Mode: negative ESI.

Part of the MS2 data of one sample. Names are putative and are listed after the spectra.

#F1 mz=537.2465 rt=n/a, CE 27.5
537.2458: 10000 "C24H42O11P- (precursor)"
502.3235: 140
501.3213: 670
455.3159: 260
445.2002: 130
310.2113: 250
309.2070: 1899 "C18H29O4-"
291.1961: 430 "C18H27O3-"
271.0604: 490 "C15H11O5-"
263.2013: 200 "C17H27O2-"
245.0427: 220 "C6H14O8P-"
227.0324: 380 "C6H12O7P-"
211.1338: 620 "C12H19O3-"
199.1344: 140
198.1218: 350
197.1183: 4490 "C11H17O3-"
171.0063: 370 "C3H8O6P-"
169.1236: 610 "C10H17O2-"
152.9960: 4590 "C3H6O5P-"
151.0037: 270
119.0503: 150
111.0817: 920 "C7H11O-"
96.9698: 250 "H2O4P-"
83.0502: 130
78.9591: 3320 "O3P-"
71.0138: 170
61.9883: 2330
59.0137: 1591 "C2H3O2-"
#F2 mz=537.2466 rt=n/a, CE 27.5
537.2458: 10000 "C24H42O11P- (precursor)"
501.3219: 450
455.3164: 180
445.1971: 220
309.2073: 1970 "C18H29O4-"
291.1969: 470 "C18H27O3-"
271.0606: 740 "C15H11O5-"
263.2010: 180
245.0426: 240 "C6H14O8P-"
227.0320: 310 "C6H12O7P-"
211.1339: 510 "C12H19O3-"
199.1338: 180
198.1213: 370
197.1184: 4609 "C11H17O3-"
171.0063: 380 "C3H8O6P-"
169.1234: 580 "C10H17O2-"
153.1283: 180
152.9960: 4529 "C3H6O5P-"
151.0037: 330
119.0504: 300 "C8H7O-"
111.0817: 980 "C7H11O-"
96.9697: 340 "H2O4P-"
83.0502: 210 "C5H7O-"
78.9591: 3391 "O3P-"
73.0294: 180
71.0137: 230 "C3H3O2-"
61.9883: 2820
59.0138: 2120 "C2H3O2-"
#F3 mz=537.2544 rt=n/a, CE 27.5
493.2079: 3501
478.2373: 1460
477.2338: 9321 "C22H37O11-"
225.1126: 840 "C12H17O4-"
221.0663: 1970 "C8H13O7-"
181.1235: 2170 "C11H17O2-"
179.0561: 8828 "C6H11O6-"
168.0065: 3020 "C7H4O5-•"
161.0455: 3401 "C6H9O5-"
149.9960: 1580
143.0351: 980 "C6H7O4-"
137.0246: 1390 "C7H5O3-"
125.0245: 3110 "C6H5O3-"
124.0169: 1250 "C6H4O3-•"
123.0454: 7158 "C7H7O2-"
122.0375: 6260 "C7H6O2-•"
119.0351: 3350 "C4H7O4-"
113.0246: 4121 "C5H5O3-"
109.0296: 1440 "C6H5O2-"
108.0217: 1390 "C6H4O2-•"
101.0245: 7998 "C4H5O3-"
89.0245: 8032 "C3H5O3-"
85.0295: 3220 "C4H5O2-"
83.0138: 1260 "C4H3O2-"
73.0295: 2390 "C3H5O2-"
71.0138: 9180 "C3H3O2-"
61.9883: 1050
59.0137: 10000 "C2H3O2-"
#F4 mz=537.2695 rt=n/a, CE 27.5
537.2711: 10000 "C28H41O10- (precursor)"
477.2875: 280
473.1256: 590
375.2194: 260
291.1968: 760 "C18H27O3-"
239.0562: 640 "C11H11O6-"
211.1337: 870 "C12H19O3-"
205.0505: 1260 "C11H9O4-"
190.0273: 1000 "C10H6O4-•"
179.0353: 1140 "C9H7O4-"
175.0038: 380
152.9962: 760
147.0452: 320
138.0278: 460
137.0246: 9521 "C7H5O3-"
136.0170: 410
135.0454: 250
125.0245: 300
121.0298: 1689 "C7H5O2-"
113.0246: 510 "C5H5O3-"
101.0245: 730 "C4H5O3-"
93.0347: 3679 "C6H5O-"
89.0246: 490 "C3H5O3-"
85.0297: 420 "C4H5O2-"
78.9591: 600
71.0139: 1070 "C3H3O2-"
61.9883: 3440
59.0138: 3269 "C2H3O2-"
#F5 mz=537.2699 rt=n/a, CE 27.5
537.2697: 10000 "C28H41O10- (precursor)"
239.0553: 220
179.0349: 500 "C9H7O4-"
145.0298: 560 "C9H5O2-"
138.0278: 390
137.0246: 9600 "C7H5O3-"
136.0168: 320
121.0297: 280
113.0247: 350
101.0245: 700 "C4H5O3-"
93.0347: 3511 "C6H5O-"
89.0246: 390 "C3H5O3-"
85.0295: 490 "C4H5O2-"
83.0139: 250
73.0295: 320
71.0138: 1050 "C3H3O2-"
61.9883: 2159
59.0138: 1310 "C2H3O2-"
#F6 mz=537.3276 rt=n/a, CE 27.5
537.3270: 10000 "C26H49O11- (precursor)"
519.3178: 200 "C26H47O10-"
376.2783: 250
375.2751: 1591 "C20H39O6-"
373.2594: 420 "C20H37O6-"
357.2643: 510 "C20H37O5-"
329.2320: 140
225.1129: 130 "C12H17O4-"
169.0146: 170 "C7H5O5-"
168.0064: 460 "C7H4O5-•"
151.0038: 280
149.9960: 250
137.0246: 580 "C7H5O3-"
125.0246: 610 "C6H5O3-"
124.0168: 230 "C6H4O3-•"
119.0349: 170 "C4H7O4-"
113.0245: 300 "C5H5O3-"
101.0245: 640 "C4H5O3-"
93.0346: 350 "C6H5O-"
89.0245: 480 "C3H5O3-"
85.0295: 410 "C4H5O2-"
83.0139: 210 "C4H3O2-"
73.0294: 250 "C3H5O2-"
72.9930: 120 "C2HO3-"
71.0138: 870 "C3H3O2-"
61.9883: 1190
59.0138: 1660 "C2H3O2-"
57.0345: 150 "C3H5O-"
#F7 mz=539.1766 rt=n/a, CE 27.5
539.1760: 10000 "C25H31O13- (precursor)"
521.1666: 150
181.1235: 180
169.0140: 850 "C7H5O5-"
168.0065: 6538 "C7H4O5-•"
167.0355: 140
151.0037: 250
149.9960: 2820
137.0245: 210
126.0280: 170
125.0246: 4839 "C6H5O3-"
124.0167: 2190 "C6H4O3-•"
123.0090: 790
97.0297: 340 "C5H5O2-"
95.0142: 150
83.0140: 140
69.0346: 330 "C4H5O-"
61.9883: 200
#F8 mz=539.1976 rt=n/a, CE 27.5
539.1975: 10000 "C22H35O15- (precursor)"
491.1930: 350
378.1480: 400
377.1451: 4541 "C16H25O10-"
360.1382: 570
359.1345: 4910 "C16H23O9-"
241.1076: 520 "C12H17O5-"
199.0975: 4441 "C10H15O4-"
177.0405: 5352 "C6H9O6-"
159.0299: 390 "C6H7O5-"
156.1113: 590
155.1079: 9482 "C9H15O2-"
153.0923: 750 "C9H13O2-"
141.0194: 810 "C6H5O4-"
137.0972: 950 "C9H13O-"
129.0195: 1260 "C5H5O4-"
101.0246: 430 "C4H5O3-"
99.0090: 670 "C4H3O3-"
97.0296: 1040 "C5H5O2-"
89.0243: 440 "C3H5O3-"
87.0088: 1100 "C3H3O3-"
85.0295: 1500 "C4H5O2-"
75.0088: 3291 "C2H3O3-"
72.9930: 390 "C2HO3-"
71.0138: 1460 "C3H3O2-"
69.0345: 960 "C4H5O-"
59.0138: 1190 "C2H3O2-"
57.0345: 630 "C3H5O-"
#F9 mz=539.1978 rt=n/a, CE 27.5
539.1978: 10000 "C22H35O15- (precursor)"
491.1891: 380
378.1488: 400
377.1453: 4641 "C16H25O10-"
360.1376: 550
359.1347: 5142 "C16H23O9-"
241.1081: 590 "C12H17O5-"
200.1005: 310
199.0977: 4199 "C10H15O4-"
177.0406: 4980 "C6H9O6-"
156.1114: 470
155.1079: 8862 "C9H15O2-"
153.0921: 390 "C9H13O2-"
141.0195: 660 "C6H5O4-"
137.0974: 980 "C9H13O-"
129.0196: 1240 "C5H5O4-"
99.0090: 500 "C4H3O3-"
97.0296: 940 "C5H5O2-"
89.0245: 380 "C3H5O3-"
87.0088: 1060 "C3H3O3-"
85.0295: 1270 "C4H5O2-"
75.0088: 2729 "C2H3O3-"
73.0294: 280
72.9931: 280
71.0139: 1180 "C3H3O2-"
69.0346: 700 "C4H5O-"
59.0138: 1090 "C2H3O2-"
57.0345: 410 "C3H5O-"
#F10 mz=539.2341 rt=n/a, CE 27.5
539.2377: 10000 "C23H39O14- (precursor)"
479.2138: 1320 "C21H35O12-"
313.1140: 2390 "C11H21O10-"
295.1033: 1290 "C11H19O9-"
293.0878: 580 "C11H17O9-"
243.1230: 790 "C12H19O5-"
225.1134: 1870 "C12H17O4-"
199.0980: 560 "C10H15O4-"
185.1186: 800 "C10H17O3-"
183.1027: 5259 "C10H15O3-"
181.1237: 680 "C11H17O2-"
177.0405: 570 "C6H9O6-"
155.1080: 1320 "C9H15O2-"
151.0614: 2271 "C5H11O5-"
149.0455: 710 "C5H9O5-"
139.1130: 2910 "C9H15O-"
113.0247: 700 "C5H5O3-"
101.0246: 1840 "C4H5O3-"
89.0245: 2490 "C3H5O3-"
88.9879: 520 "C2HO4-"
87.0092: 470 "C3H3O3-"
85.0297: 950 "C4H5O2-"
75.0088: 1580 "C2H3O3-"
73.0294: 750 "C3H5O2-"
71.0139: 2649 "C3H3O2-"
61.9883: 830
59.0138: 4280 "C2H3O2-"
57.0345: 620 "C3H5O-"
#F11 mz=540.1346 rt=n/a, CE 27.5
477.1417: 400
239.0556: 260
137.0247: 360
101.0247: 220
89.0245: 460 "C3H5O3-"
71.0138: 440 "C3H3O2-"
61.9883: 10000
59.0138: 1400 "C2H3O2-"
#F12 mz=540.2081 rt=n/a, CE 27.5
168.0065: 730
149.9960: 330
125.0246: 660 "C6H5O3-"
124.0168: 230
61.9883: 10000
#F13 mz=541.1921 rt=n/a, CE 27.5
541.1917: 10000 "C25H33O13- (precursor)"
523.1828: 220
497.2031: 450 "C24H33O11-"
481.1721: 470 "C23H29O11-"
479.1921: 240 "C24H31O10-"
243.1232: 130
225.1129: 260 "C12H17O4-"
183.1027: 710 "C10H15O3-"
181.1235: 270 "C11H17O2-"
153.0196: 2380 "C7H5O4-"
152.0116: 5850 "C7H4O4-•"
139.1131: 590 "C9H15O-"
123.0090: 190
110.0331: 130
109.0297: 3440 "C6H5O2-"
108.0218: 4651 "C6H4O2-•"
101.0241: 150
95.0139: 190
85.0294: 250 "C4H5O2-"
83.0139: 190
73.0295: 210
71.0137: 240 "C3H3O2-"
61.9883: 220
59.0138: 890 "C2H3O2-"
#F14 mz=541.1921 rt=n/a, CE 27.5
541.1918: 10000 "C25H33O13- (precursor)"
331.0670: 220
317.1389: 130
183.1390: 400 "C11H19O2-"
169.0140: 730 "C7H5O5-"
168.0065: 6479 "C7H4O5-•"
167.0354: 140
165.1286: 220
151.0037: 220
149.9960: 2849
137.0246: 220
126.0280: 210
125.0246: 5459 "C6H5O3-"
124.0168: 2200 "C6H4O3-•"
123.0089: 720
97.0295: 260 "C5H5O2-"
95.0139: 130
69.0346: 260 "C4H5O-"
61.9883: 370
59.0137: 280 "C2H3O2-"
#F15 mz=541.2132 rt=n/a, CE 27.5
541.2127: 10000 "C22H37O15- (precursor)"
505.1919: 500 "C22H33O13-"
363.1657: 910 "C16H27O9-"
359.1346: 570 "C16H23O9-"
241.1082: 430 "C12H17O5-"
200.1006: 220
199.0976: 2600 "C10H15O4-"
181.0873: 160
181.0718: 190
177.0405: 2629 "C6H9O6-"
156.1114: 350
155.1079: 5928 "C9H15O2-"
141.0193: 200
137.0974: 650 "C9H13O-"
129.0196: 630 "C5H5O4-"
99.0089: 290 "C4H3O3-"
97.0294: 280 "C5H5O2-"
89.0245: 170
87.0450: 170
87.0088: 690 "C3H3O3-"
85.0294: 660 "C4H5O2-"
75.0088: 2581 "C2H3O3-"
73.0294: 220
72.9930: 170
71.0138: 960 "C3H3O2-"
69.0347: 260 "C4H5O-"
59.0138: 590 "C2H3O2-"
57.0345: 390 "C3H5O-"
#F16 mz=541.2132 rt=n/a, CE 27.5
541.2128: 10000 "C22H37O15- (precursor)"
505.1914: 390 "C22H33O13-"
363.1657: 970 "C16H27O9-"
359.1340: 600 "C16H23O9-"
241.1074: 430 "C12H17O5-"
213.1133: 180
200.1009: 200
199.0976: 2700 "C10H15O4-"
181.0720: 220
178.0442: 150
177.0406: 2971 "C6H9O6-"
156.1109: 380
155.1079: 5840 "C9H15O2-"
141.0193: 210
137.0973: 690 "C9H13O-"
129.0195: 710 "C5H5O4-"
101.0245: 150
99.0088: 270 "C4H3O3-"
97.0296: 340 "C5H5O2-"
89.0245: 270 "C3H5O3-"
87.0089: 760 "C3H3O3-"
85.0295: 660 "C4H5O2-"
75.0088: 2490 "C2H3O3-"
73.0295: 180
71.0138: 970 "C3H3O2-"
69.0345: 250 "C4H5O-"
59.0137: 540 "C2H3O2-"
57.0344: 290 "C3H5O-"
#F17 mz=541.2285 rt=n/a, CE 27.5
541.2300: 8721 "C26H37O12- (precursor)"
387.1659: 810 "C18H27O9-"
265.0716: 1000 "C13H13O6-"
243.1233: 1030 "C12H19O5-"
235.0610: 610 "C12H11O5-"
225.1130: 1150 "C12H17O4-"
205.0502: 430 "C11H9O4-"
183.1028: 1160 "C10H15O3-"
177.0556: 440 "C10H9O3-"
175.0405: 560 "C10H7O3-"
163.0404: 650 "C9H7O3-"
161.0607: 410 "C10H9O2-"
154.0590: 500
153.0558: 10000 "C8H9O3-"
152.0117: 470
145.0296: 880 "C9H5O2-"
139.1129: 830 "C9H15O-"
137.0247: 440 "C7H5O3-"
124.0485: 450
123.0453: 9419 "C7H7O2-"
119.0504: 660 "C8H7O-"
108.0218: 410
101.0245: 530 "C4H5O3-"
83.0139: 770 "C4H3O2-"
73.0294: 590 "C3H5O2-"
71.0138: 770 "C3H3O2-"
61.9883: 1890
59.0138: 1780 "C2H3O2-"
#F18 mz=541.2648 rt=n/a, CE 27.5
479.2131: 790
199.0974: 250
179.0562: 1090 "C6H11O6-"
161.0458: 300
160.0405: 250
155.1079: 540 "C9H15O2-"
143.0353: 260
119.0352: 1130 "C4H7O4-"
113.0246: 810 "C5H5O3-"
101.0245: 800 "C4H5O3-"
89.0245: 2629 "C3H5O3-"
85.0296: 250
71.0138: 1550 "C3H3O2-"
61.9883: 1570
59.0138: 10000 "C2H3O2-"
#F19 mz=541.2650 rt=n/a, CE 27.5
479.2126: 240
179.0562: 940 "C6H11O6-"
161.0458: 290
153.0195: 1120 "C7H5O4-"
151.0040: 210
143.0352: 270
125.0246: 220
119.0351: 1100 "C4H7O4-"
113.0246: 800 "C5H5O3-"
101.0245: 950 "C4H5O3-"
89.0245: 2639 "C3H5O3-"
85.0296: 280
71.0138: 1639 "C3H3O2-"
61.9883: 1591
59.0138: 10000 "C2H3O2-"
#F20 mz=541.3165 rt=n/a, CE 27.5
541.3162: 10000 "C32H45O7- (precursor)"
482.2989: 1050
481.2956: 5039 "C30H41O5-"
464.2891: 150
463.2853: 760 "C30H39O4-"
435.2890: 170
419.2979: 230
97.0660: 280 "C6H9O-"
73.0295: 370 "C3H5O2-"
61.9883: 270
60.9930: 120
59.0138: 1600 "C2H3O2-"
#F21 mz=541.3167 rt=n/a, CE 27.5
541.3165: 10000 "C32H45O7- (precursor)"
482.2989: 1040
481.2957: 4951 "C30H41O5-"
469.3317: 100
464.2907: 160
463.2850: 810 "C30H39O4-"
437.3072: 130
435.2911: 220 "C29H39O3-"
419.2961: 250 "C29H39O2-"
391.3008: 110
73.0295: 310 "C3H5O2-"
61.9883: 420
60.9931: 160
59.0138: 1851 "C2H3O2-"
#F22 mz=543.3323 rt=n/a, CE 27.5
543.3314: 10000 "C32H47O7- (precursor)"
484.3145: 970
483.3113: 4380 "C30H43O5-"
466.3019: 160
465.3000: 530 "C30H41O4-"
437.3041: 120
125.0976: 100
85.0296: 1899 "C4H5O2-"
73.0295: 350 "C3H5O2-"
61.9883: 450
60.9929: 150
59.0138: 1740 "C2H3O2-"
57.0344: 100
55.0188: 210 "C3H3O-"

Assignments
F1 (537.2465): Composition C24H42O11P-; not identified further. Likely class: Glycerophospholipids.
F2 (537.2466): Composition C24H42O11P-; not identified further.
F3 (537.2544): Composition C24H41O13-; not identified further.
F4 (537.2695): Composition C28H41O10-; not identified further.
F5 (537.2699): Composition C28H41O10-; not identified further.
F6 (537.3276): Composition C26H49O11-; not identified further.
F7 (539.1766): Ion C25H31O13-, likely [M-H]- of C25H32O13; structure open.
F8 (539.1976): Composition C22H35O15-; not identified further.
F9 (539.1978): Composition C22H35O15-; not identified further.
F10 (539.2341): Composition C23H39O14-; not identified further.
F11 (540.1346): Level 4: C23H26NO14-.
F12 (540.2081): Formula only (level 4): ion C25H34NO12-; adduct uncertain.
F13 (541.1921): Ion C25H33O13-, likely [M-H]- of C25H34O13; structure open.
F14 (541.1921): Ion C25H33O13-, likely [M-H]- of C25H34O13; structure open.
F15 (541.2132): Composition C22H37O15-; not identified further.
F16 (541.2132): Ion C22H37O15-, likely [M-H]- of C22H38O15; structure open.
F17 (541.2285): Composition C26H37O12-; not identified further.
F18 (541.2648): Composition C27H41O11-; not identified further.
F19 (541.2650): Composition C27H41O11-; not identified further.
F20 (541.3165): Composition C32H45O7-; not identified further.
F21 (541.3167): Composition C32H45O7-; not identified further.
F22 (543.3323): Composition C32H47O7-; not identified further.
